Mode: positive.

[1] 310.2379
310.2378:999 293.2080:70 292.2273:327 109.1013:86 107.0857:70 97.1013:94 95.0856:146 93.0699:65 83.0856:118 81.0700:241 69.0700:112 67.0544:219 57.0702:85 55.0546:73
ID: Fragment formulas: 292.2273 C18H30NO2+, 95.0856 C7H11+, 81.0700 C6H9+, 67.0544 C5H7+. Composition C18H32NO3+; not identified further. Observed at 0.1 min.

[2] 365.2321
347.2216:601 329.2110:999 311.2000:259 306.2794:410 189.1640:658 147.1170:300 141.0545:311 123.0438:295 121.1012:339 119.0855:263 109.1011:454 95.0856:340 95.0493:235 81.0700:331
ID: Peaks explained: 347.2216 C21H31O4+, 329.2110 C21H29O3+, 189.1640 C14H21+, 109.1011 C8H13+. Composition C21H33O5+; not identified further. Observed at 0.2 min.

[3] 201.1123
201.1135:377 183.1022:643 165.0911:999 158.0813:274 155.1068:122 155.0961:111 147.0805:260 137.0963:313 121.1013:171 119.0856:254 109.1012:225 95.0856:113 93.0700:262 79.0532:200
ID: Main product ions: 183.1022 C10H15O3+, 165.0911 C10H13O2+, 137.0963 C9H13O+. Composition C10H17O4+; not identified further. Observed at 0.1 min.

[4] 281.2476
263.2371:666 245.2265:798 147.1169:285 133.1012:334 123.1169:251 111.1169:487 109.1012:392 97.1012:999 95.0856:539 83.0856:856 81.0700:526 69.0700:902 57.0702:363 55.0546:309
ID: Peaks explained: 97.1012 C7H13+, 69.0700 C5H9+. Composition C18H33O2+; not identified further. Class: Fatty Acyls. Observed at 0.0 min.

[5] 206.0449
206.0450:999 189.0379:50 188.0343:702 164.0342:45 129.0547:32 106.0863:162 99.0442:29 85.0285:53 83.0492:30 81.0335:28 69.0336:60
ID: Fragment formulas: 188.0343 C10H6NO3+, 69.0336 C4H5O+. C10H8NO4+; most likely C10H7NO4 as [M+H]+. No structure assigned. Observed at 0.4 min.

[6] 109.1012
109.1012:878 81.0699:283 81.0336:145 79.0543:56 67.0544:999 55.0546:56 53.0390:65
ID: Main product ions: 81.0699 C6H9+, 67.0544 C5H7+, 53.0390 C4H5+. Composition C8H13+; not identified further. Observed at 0.1 min.

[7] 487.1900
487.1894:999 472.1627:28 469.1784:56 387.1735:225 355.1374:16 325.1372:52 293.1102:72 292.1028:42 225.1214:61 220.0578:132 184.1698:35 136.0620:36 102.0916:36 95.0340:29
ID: Main product ions: 387.1735 C15H28N2NaO8+, 293.1102 C12H18N2NaO5+, 225.1214 C9H18N2NaO3+, 220.0578 C9H11NNaO4+. C19H32N2NaO11+; most likely C19H32N2O11 as [M+Na]+. No structure assigned. Observed at 0.4 min.

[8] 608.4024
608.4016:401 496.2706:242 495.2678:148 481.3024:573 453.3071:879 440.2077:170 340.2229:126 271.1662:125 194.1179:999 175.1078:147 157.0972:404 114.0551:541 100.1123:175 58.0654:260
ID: Fragment formulas: 481.3024 C24H41N4O6+, 453.3071 C23H41N4O5+, 194.1179 C11H16NO2+. C31H54N5O7+; most likely C31H53N5O7 as [M+H]+. No structure assigned. Class: Peptidomimetics. Observed at 0.2 min.
Candidates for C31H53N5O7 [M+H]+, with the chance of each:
- 7% CCC(C)C1NC(=O)C2CCCN2C(=O)C(C(C)CC)OC(=O)CCNC(=O)C(C)N(C)C(=O)C(C(C)CC)N(C)C1=O
- 6% CCC(C)C1N=C(O)C2CCCN2C(=O)C(CC(C)C)OC(=O)CCN=C(O)C(C)N(C)C(=O)C(C(C)CC)N(C)C1=O
- 87% none of these

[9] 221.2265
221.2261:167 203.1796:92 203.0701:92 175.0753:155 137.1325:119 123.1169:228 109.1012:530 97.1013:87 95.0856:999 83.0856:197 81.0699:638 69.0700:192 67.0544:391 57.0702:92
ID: Main product ions: 123.1169 C9H15+, 109.1012 C8H13+, 95.0856 C7H11+, 83.0856 C6H11+, 81.0699 C6H9+, 67.0544 C5H7+. Composition C16H29+; not identified further. Observed at 0.1 min.
Candidates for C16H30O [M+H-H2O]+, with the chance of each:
- 5% hexadeca-1,3-dien-6-ol, C=CC=CCC(O)CCCCCCCCCC
- 95% none of these

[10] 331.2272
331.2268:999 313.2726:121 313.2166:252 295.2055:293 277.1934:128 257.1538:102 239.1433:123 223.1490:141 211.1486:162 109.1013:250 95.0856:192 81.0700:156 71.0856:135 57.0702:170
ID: Assigned ions: 313.2166 C21H29O2+, 295.2055 C21H27O+, 109.1013 C8H13+, 95.0856 C7H11+. Composition C21H31O3+; not identified further. Observed at 0.2 min.

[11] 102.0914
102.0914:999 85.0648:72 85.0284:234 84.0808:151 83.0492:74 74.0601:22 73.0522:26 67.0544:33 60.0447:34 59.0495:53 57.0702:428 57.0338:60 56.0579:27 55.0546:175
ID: Fragment formulas: 85.0648 C5H9O+, 84.0808 C5H10N+, 59.0495 C3H7O+, 57.0702 C4H9+, 57.0338 C3H5O+, 55.0546 C4H7+. Composition C5H12NO+; not identified further. Observed at 0.1 min.

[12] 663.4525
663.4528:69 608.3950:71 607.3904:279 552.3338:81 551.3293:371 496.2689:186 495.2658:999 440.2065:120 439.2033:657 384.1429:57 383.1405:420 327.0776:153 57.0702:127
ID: Losses: C4H8 (butene) to 607.3904. Putatively Tris(2,4-di-tert-butylphenyl)phosphate (C42H63O4P, [M+H]+): CC(C)(C)c1ccc(OP(=O)(Oc2ccc(C(C)(C)C)cc2C(C)(C)C)Oc2ccc(C(C)(C)C)cc2C(C)(C)C)c(C(C)(C)C)c1. (Organic acids and derivatives > Organic phosphoric acids and derivatives). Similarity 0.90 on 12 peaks. Observed at 0.1 min.

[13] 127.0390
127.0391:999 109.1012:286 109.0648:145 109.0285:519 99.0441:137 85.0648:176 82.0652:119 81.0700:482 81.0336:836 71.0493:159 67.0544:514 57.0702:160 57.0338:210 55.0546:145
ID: Peaks explained: 109.0285 C6H5O2+, 81.0336 C5H5O+, 57.0338 C3H5O+. Composition C6H7O3+; not identified further. Observed at 0.2 min.

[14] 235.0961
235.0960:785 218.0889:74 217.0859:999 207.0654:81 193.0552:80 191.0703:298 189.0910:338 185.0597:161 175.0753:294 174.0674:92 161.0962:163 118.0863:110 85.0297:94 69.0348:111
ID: Peaks explained: 217.0859 C13H13O3+, 189.0910 C12H13O2+. C13H15O4+; most likely C13H14O4 as [M+H]+. No structure assigned. Observed at 0.3 min.

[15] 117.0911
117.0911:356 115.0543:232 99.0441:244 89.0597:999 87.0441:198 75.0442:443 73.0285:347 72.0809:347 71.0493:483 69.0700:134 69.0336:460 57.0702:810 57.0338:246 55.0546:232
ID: Assigned ions: 89.0597 C4H9O2+, 57.0702 C4H9+. C6H13O2+; most likely C6H12O2 as [M+H]+. No structure assigned. Observed at 0.1 min.
Candidates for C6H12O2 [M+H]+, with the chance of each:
- 36% hexanoate, CCCCCC(=O)O
- 11% 2-Methylvaleric Acid, CCCC(C)C(=O)O
- 5% 4-Methylvaleric acid, CC(C)CCC(=O)O
- 4% 2-ethylbutyric acid, CCC(CC)C(=O)O
- 44% none of these

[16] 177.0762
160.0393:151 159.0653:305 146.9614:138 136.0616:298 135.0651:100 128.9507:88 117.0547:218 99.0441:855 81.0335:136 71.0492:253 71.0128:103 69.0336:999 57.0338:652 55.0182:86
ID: Main product ions: 99.0441 C5H7O2+, 69.0336 C4H5O+, 57.0338 C3H5O+. C7H13O5+; most likely C7H12O5 as [M+H]+. No structure assigned. Observed at 0.4 min.

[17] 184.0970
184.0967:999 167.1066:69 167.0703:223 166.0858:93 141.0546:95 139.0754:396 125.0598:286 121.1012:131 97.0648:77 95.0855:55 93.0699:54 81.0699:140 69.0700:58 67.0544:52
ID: Fragment formulas: 167.0703 C9H11O3+, 166.0858 C9H12NO2+, 141.0546 C7H9O3+, 139.0754 C8H11O2+, 125.0598 C7H9O2+, 81.0699 C6H9+. Composition C9H14NO3+; not identified further. Observed at 0.1 min.

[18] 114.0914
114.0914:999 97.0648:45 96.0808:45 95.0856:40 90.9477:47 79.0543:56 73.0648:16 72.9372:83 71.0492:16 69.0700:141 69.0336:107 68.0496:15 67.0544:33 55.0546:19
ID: Composition C6H12NO+; not identified further. Observed at 0.1 min.

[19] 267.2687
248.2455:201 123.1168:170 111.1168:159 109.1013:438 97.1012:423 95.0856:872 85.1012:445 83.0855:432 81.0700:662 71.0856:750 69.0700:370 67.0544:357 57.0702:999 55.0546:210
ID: Main product ions: 95.0856 C7H11+, 71.0856 C5H11+, 57.0702 C4H9+. Composition C18H35O+; not identified further. Observed at 0.1 min.

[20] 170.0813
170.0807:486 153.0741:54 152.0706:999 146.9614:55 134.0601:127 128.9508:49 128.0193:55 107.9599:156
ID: Main product ions: 152.0706 C8H10NO2+, 134.0601 C8H8NO+. C8H12NO3+; most likely C8H11NO3 as [M+H]+. No structure assigned. Observed at 0.3 min.
Candidates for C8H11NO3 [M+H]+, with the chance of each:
- 17% Norepinephrine, NCC(O)c1ccc(O)c(O)c1
- 9% pyridoxine, Cc1ncc(CO)c(CO)c1O
- 74% none of these

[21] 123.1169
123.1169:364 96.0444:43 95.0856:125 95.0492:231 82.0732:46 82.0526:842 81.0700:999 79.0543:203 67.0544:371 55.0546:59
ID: Main product ions: 81.0700 C6H9+, 67.0544 C5H7+. Composition C9H15+; not identified further. Observed at 0.1 min.

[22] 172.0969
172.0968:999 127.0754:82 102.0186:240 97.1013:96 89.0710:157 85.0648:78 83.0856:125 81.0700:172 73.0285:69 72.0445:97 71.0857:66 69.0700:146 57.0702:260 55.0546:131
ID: Fragments: 102.0186 C3H4NO3+, 83.0856 C6H11+, 81.0700 C6H9+, 69.0700 C5H9+, 57.0702 C4H9+, 55.0546 C4H7+. C8H14NO3+; most likely C8H13NO3 as [M+H]+. No structure assigned. Observed at 0.1 min.

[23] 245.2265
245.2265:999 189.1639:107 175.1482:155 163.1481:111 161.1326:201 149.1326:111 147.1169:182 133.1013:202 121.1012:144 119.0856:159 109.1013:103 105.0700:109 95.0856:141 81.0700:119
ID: Fragments: 175.1482 C13H19+, 161.1326 C12H17+, 147.1169 C11H15+, 133.1013 C10H13+, 121.1012 C9H13+, 119.0856 C9H11+. The ion is best explained as C18H29+. Observed at 0.1 min.

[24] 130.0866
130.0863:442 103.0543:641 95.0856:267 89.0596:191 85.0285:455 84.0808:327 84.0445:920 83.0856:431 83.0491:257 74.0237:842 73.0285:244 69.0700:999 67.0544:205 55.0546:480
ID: Fragments: 84.0445 C4H6NO+, 74.0237 C2H4NO2+, 69.0700 C5H9+. Composition C6H12NO2+; not identified further. Observed at 0.2 min.

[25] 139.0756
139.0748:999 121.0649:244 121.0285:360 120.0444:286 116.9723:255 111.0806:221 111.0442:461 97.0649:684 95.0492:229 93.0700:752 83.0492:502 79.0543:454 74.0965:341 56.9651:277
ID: Main product ions: 121.0649 C8H9O+, 111.0442 C6H7O2+, 97.0649 C6H9O+, 93.0700 C7H9+, 83.0492 C5H7O+, 79.0543 C6H7+. Composition C8H11O2+; not identified further. Observed at 0.4 min.

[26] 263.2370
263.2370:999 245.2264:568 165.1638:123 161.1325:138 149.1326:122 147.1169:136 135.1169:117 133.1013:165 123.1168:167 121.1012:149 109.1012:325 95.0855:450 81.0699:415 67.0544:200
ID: Assigned ions: 245.2264 C18H29+, 95.0855 C7H11+, 81.0699 C6H9+. Composition C18H31O+; not identified further. Class: Fatty Acyls. Observed at 0.0 min.

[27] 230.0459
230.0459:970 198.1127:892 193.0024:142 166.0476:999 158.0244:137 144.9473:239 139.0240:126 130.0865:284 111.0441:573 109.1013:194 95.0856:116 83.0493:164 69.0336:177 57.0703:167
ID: Fragment formulas: 166.0476 C6H9NNaO3+, 130.0865 C6H12NO2+, 111.0441 C6H7O2+, 83.0493 C5H7O+, 69.0336 C4H5O+, 57.0703 C4H9+. C7H13NNaO4S+; most likely C7H13NO4S as [M+Na]+. No structure assigned. Class: Carboxylic acids and derivatives. Observed at 0.3 min.
Candidates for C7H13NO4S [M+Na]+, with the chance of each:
- 10% N-Acetylmethionine sulfoxide, CC(=O)NC(CCS(C)=O)C(=O)O
- 90% none of these

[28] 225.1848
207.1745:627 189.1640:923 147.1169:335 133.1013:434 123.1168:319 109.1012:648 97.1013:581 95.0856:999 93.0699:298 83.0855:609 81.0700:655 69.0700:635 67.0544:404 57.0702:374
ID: Fragments: 189.1640 C14H21+, 95.0856 C7H11+, 81.0700 C6H9+. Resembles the [M+H-H2O]+ spectrum of 16-hydroxypalmitic acid (O=C(O)CCCCCCCCCCCCCCCO, m/z 255.2319); the precursor differs by -C2H6. (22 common, 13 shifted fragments) That gives C14H25O2+. The scaffold is a hypothesis. Observed at 0.2 min.

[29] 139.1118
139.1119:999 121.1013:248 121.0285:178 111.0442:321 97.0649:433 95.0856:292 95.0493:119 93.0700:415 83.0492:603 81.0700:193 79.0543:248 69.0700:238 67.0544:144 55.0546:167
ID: Assigned ions: 97.0649 C6H9O+, 83.0492 C5H7O+. Composition C9H15O+; not identified further. Observed at 0.1 min.

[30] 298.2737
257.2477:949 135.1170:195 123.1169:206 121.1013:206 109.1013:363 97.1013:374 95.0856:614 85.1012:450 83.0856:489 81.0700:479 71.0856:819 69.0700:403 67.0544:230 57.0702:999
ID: Assigned ions: 257.2477 C16H33O2+, 95.0856 C7H11+, 83.0856 C6H11+, 81.0700 C6H9+, 71.0856 C5H11+, 57.0702 C4H9+. Composition C18H36NO2+; not identified further. Observed at 0.1 min.

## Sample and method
Source: Alternaria
Instrument: Q Exactive
Sample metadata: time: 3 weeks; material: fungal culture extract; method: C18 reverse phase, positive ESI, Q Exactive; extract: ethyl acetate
Project: Chemical and Genetic Fungal Diversity
Keywords: LCMS, ALTERNARIA
